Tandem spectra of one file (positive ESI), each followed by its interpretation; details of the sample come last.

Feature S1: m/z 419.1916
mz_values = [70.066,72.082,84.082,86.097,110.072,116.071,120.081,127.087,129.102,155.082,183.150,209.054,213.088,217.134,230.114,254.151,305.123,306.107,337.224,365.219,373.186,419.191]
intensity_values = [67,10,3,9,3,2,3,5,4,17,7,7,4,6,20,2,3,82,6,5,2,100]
annotation = ["C4H8N+","C4H10N+","","C5H12N+","","","C8H10N+","C6H11N2O+","C6H13N2O+","C7H11N2O2+","C10H19N2O+","C7H10N2NaO4+","C9H13N2O4+","C13H17N2O+","C9H16N3O4+ (loss of C9H12NNaO2)","","","C12H17N3NaO5+ (loss of C6H11NO)","","","","precursor"]
What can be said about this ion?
Ion C18H28N4NaO6+, likely [M+Na]+ of C18H28N4O6; structure open. Retention time: 408 s.

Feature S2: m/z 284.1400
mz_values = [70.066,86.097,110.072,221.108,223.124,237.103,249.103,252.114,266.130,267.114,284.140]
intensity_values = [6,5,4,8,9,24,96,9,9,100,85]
annotation = ["C4H8N+","C5H12N+ (loss of C11H6N2O2)","","C15H13N2+ (loss of CH5NO2)","C15H15N2+ (loss of CH3NO2)","C15H13N2O+ (loss of CH5NO)","C16H13N2O+ (loss of H2O + NH3)","C15H14N3O+ (loss of CH4O)","C16H16N3O+ (loss of H2O)","C16H15N2O2+ (loss of NH3)","precursor"]
What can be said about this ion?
Ion C16H18N3O2+, likely [M+H]+ of C16H17N3O2; structure open. Retention time: 381 s.

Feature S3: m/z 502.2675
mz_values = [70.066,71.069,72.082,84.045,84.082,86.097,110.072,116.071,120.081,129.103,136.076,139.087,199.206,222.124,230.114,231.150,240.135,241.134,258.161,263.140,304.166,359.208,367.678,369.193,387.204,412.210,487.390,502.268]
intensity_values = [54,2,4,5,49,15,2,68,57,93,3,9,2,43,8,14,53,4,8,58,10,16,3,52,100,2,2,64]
annotation = ["C4H8N+","","C4H10N+","C4H6NO+","C5H10N+","C5H12N+","","C5H10NO2+","C8H10N+","C6H13N2O+","","C7H11N2O+","","C11H16N3O2+","C9H16N3O4+","C14H19N2O+","C11H18N3O3+","","C15H20N3O+","C14H19N2O3+","C16H22N3O3+ (loss of C9H14N2O3)","C19H27N4O3+ (loss of C6H9NO3)","","C20H25N4O3+ (loss of C5H11NO3)","C20H27N4O4+ (loss of C5H9NO2)","","","precursor"]
What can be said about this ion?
Ion C25H36N5O6+, likely [M+H]+ of C25H35N5O6; structure open. Retention time: 411 s.
Ranked candidates for C25H35N5O6 [M+H]+: NCCCCC(NC(=O)C1CCC(=O)N1)C(=O)NC(Cc1ccccc1)C(=O)N1CCCC1C(=O)O (in silico) (20%); other (80%)

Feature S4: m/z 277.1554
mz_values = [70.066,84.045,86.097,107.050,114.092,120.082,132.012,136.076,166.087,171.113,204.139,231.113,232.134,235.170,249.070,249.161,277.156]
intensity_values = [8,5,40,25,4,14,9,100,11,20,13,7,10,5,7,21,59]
annotation = ["C4H8N+","C4H6NO+ (loss of C11H15NO2)","C5H12N+ (loss of C10H9NO3)","C7H7O+ (loss of C8H14N2O2)","C6H12NO+ (loss of C9H9NO2)","C8H10N+ (loss of C7H11NO3)","","C8H10NO+ (loss of C7H11NO2)","C9H12NO2+ (loss of C6H9NO)","C8H15N2O2+ (loss of C7H6O)","C13H18NO+ (loss of C2H3NO2)","C13H15N2O2+ (loss of C2H6O)","C14H18NO2+ (loss of CH3NO)","","","C14H21N2O2+ (loss of CO)","precursor"]
Identity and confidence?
Composition C15H21N2O3+; not identified further. Class: Carboxylic acids and derivatives. Retention time: 400 s.
Ranked candidates: Cyclo(Tyr-Leu), CC(C)CC1NC(=O)C(Cc2ccc(O)cc2)NC1=O as [M+H]+ (16%); CCC(C)C1NC(=O)C(Cc2ccc(O)cc2)NC1=O as [M+H]+ (16%); H-Leu-Tyr-OH, CC(C)CC(N)C(=O)NC(Cc1ccc(O)cc1)C(=O)O as [M+H-H2O]+ (3%); other (65%)

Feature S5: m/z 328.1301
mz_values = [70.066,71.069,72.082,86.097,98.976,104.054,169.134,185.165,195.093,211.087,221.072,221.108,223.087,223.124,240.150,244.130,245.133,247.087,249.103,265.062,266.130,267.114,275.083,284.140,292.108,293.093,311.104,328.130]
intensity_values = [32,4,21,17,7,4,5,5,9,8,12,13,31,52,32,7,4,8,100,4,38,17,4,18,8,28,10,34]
annotation = ["C4H8N+","","C4H10N+","C5H12N+","","","","","C13H11N2+ (loss of C4H7NO4)","C13H11N2O+ (loss of C4H7NO3)","C14H9N2O+ (loss of C3H9NO3)","C15H13N2+ (loss of C2H5NO4)","C14H11N2O+ (loss of C3H7NO3)","C15H15N2+ (loss of C2H3NO4)","C15H18N3+ (loss of C2O4)","","","C16H11N2O+ (loss of CH7NO3)","C16H13N2O+ (loss of CH5NO3)","C15H9N2O3+ (loss of C2H9NO)","C16H16N3O+ (loss of CH2O3)","C16H15N2O2+ (loss of CH3NO2)","C17H11N2O2+ (loss of 2 H2O + NH3)","C16H18N3O2+ (loss of CO2)","C17H14N3O2+ (loss of 2 H2O)","C17H13N2O3+ (loss of H2O + NH3)","C17H15N2O4+ (loss of NH3)","precursor"]
Best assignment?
Ion C17H18N3O4+, likely [M+H]+ of C17H17N3O4; structure open. Retention time: 403 s.

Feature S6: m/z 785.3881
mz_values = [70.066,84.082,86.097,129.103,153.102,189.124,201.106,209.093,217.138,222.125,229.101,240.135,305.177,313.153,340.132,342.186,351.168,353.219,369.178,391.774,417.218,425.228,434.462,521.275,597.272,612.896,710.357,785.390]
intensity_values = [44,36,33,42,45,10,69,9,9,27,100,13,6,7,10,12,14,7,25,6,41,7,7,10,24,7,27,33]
annotation = ["C4H8N+","C5H10N+","C5H12N+","C6H13N2O+","C8H13N2O+","C8H17N2O3+","","","C10H21N2OS+","C11H16N3O2+","","C11H18N3O3+","","C14H17N8O+","","","C16H23N4O5+","","C16H25N4O6+","","","","","","","","C32H52N7O9S+ (loss of C2H5NO2)","precursor"]
What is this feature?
Ion C34H57N8O11S+, likely [M+H]+ of C34H56N8O11S; structure open. Class: Polypeptides. Retention time: 417 s.

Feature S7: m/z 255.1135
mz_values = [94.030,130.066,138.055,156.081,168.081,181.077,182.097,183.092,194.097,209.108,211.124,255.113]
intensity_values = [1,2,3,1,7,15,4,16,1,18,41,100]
annotation = ["","","C7H8NO2+ (loss of C8H7N)","","C12H10N+ (loss of C3H5NO2)","C12H9N2+ (loss of C3H6O2)","C13H12N+ (loss of C2H3NO2)","C12H11N2+ (loss of C3H4O2)","","C14H13N2+ (loss of CH2O2)","C14H15N2+ (loss of CO2)","precursor"]
Which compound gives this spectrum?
Ion C15H15N2O2+, likely [M+H]+ of C15H14N2O2; structure open. Retention time: 422 s.

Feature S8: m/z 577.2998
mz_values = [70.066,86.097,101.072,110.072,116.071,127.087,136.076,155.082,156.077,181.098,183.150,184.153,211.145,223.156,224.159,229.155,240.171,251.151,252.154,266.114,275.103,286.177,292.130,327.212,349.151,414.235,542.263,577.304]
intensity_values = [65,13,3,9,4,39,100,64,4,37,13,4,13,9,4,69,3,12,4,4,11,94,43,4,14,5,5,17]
annotation = ["C4H8N+","C5H12N+","","C5H8N3+","","C6H11N2O+","C8H10NO+","C7H11N2O2+","","C9H13N2O2+","C10H19N2O+","","C11H19N2O2+","C11H19N4O+","","C11H21N2O3+","","C12H19N4O2+","","C12H16N3O4+","C14H15N2O4+","C13H24N3O4+","C14H18N3O4+","","C16H21N4O5+","","C27H36N5O7+ (loss of H2O + NH3)","precursor"]
Identity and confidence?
Ion C27H41N6O8+, likely [M+H]+ of C27H40N6O8; structure open. Class: Polypeptides. Retention time: 386 s.

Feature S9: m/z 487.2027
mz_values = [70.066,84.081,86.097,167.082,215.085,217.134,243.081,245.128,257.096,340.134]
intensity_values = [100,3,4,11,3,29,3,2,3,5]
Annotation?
No annotation. Retention time: 425 s.

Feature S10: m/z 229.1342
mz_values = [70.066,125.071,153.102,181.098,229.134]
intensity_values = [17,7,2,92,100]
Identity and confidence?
No confident match or formula. Retention time: 405 s.

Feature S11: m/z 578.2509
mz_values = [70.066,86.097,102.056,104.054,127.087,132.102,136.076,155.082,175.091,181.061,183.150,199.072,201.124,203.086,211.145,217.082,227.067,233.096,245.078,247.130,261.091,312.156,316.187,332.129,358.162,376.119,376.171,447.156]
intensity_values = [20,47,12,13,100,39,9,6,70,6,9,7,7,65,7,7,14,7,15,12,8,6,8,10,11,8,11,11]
annotation = ["C4H8N+","C5H12N+","C4H8NO2+","C4H10NS+","C6H11N2O+","C6H14NO2+","C8H10NO+","C7H11N2O2+","C7H15N2OS+","C8H9N2O3+","C10H19N2O+","C8H11N2O4+","C9H17N2O3+","","C11H19N2O2+","C8H13N2O5+","C9H11N2O5+","","C9H13N2O6+","C10H19N2O5+","C10H17N2O4S+","C14H22N3O5+","C14H26N3O5+","C13H22N3O5S+","C15H24N3O7+","C14H22N3O7S+","","C17H27N4O8S+ (loss of C6H13NO2)"]
Which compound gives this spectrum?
Ion C23H40N5O10S+, likely [M+H]+ of C23H39N5O10S; structure open. Class: Carboxylic acids and derivatives. Retention time: 400 s.
Ranked candidates for C23H39N5O10S [M+H]+: CCC(C)C(NC(=O)C(CC(=O)O)NC(=O)C(CCC(=O)O)NC(=O)C(CCSC)NC(=O)C(C)N)C(=O)O (in silico) (10%); other (90%)

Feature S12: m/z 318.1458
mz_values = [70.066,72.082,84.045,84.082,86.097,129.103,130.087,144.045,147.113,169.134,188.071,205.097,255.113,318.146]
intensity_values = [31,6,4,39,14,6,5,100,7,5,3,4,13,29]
annotation = ["C4H8N+","C4H10N+","","C5H10N+","C5H12N+","C6H13N2O+ (loss of C10H7NO3)","C6H12NO2+ (loss of C10H8N2O2)","C9H6NO+ (loss of C7H14N2O3)","C6H15N2O2+ (loss of C10H5NO2)","","","","C15H15N2O2+ (loss of CH5NO2)","precursor"]
What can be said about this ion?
Ion C16H20N3O4+, likely [M+H]+ of C16H19N3O4; structure open. Retention time: 389 s.
Ranked candidates for C16H19N3O4 [M+H]+: NC(CCCCNC(=O)C(=O)c1c[nH]c2ccccc12)C(=O)O (in silico) (13%); other (87%)

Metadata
Species: Erwinia endophytica
Acquired on: Q Exactive
Preparation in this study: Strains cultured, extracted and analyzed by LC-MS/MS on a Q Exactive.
Strain: BSTT30
Dataset: Tiny Earth JGI strains Batch 1
Keywords: Tiny Earth, JGI, Antibiotic Discovery
Repository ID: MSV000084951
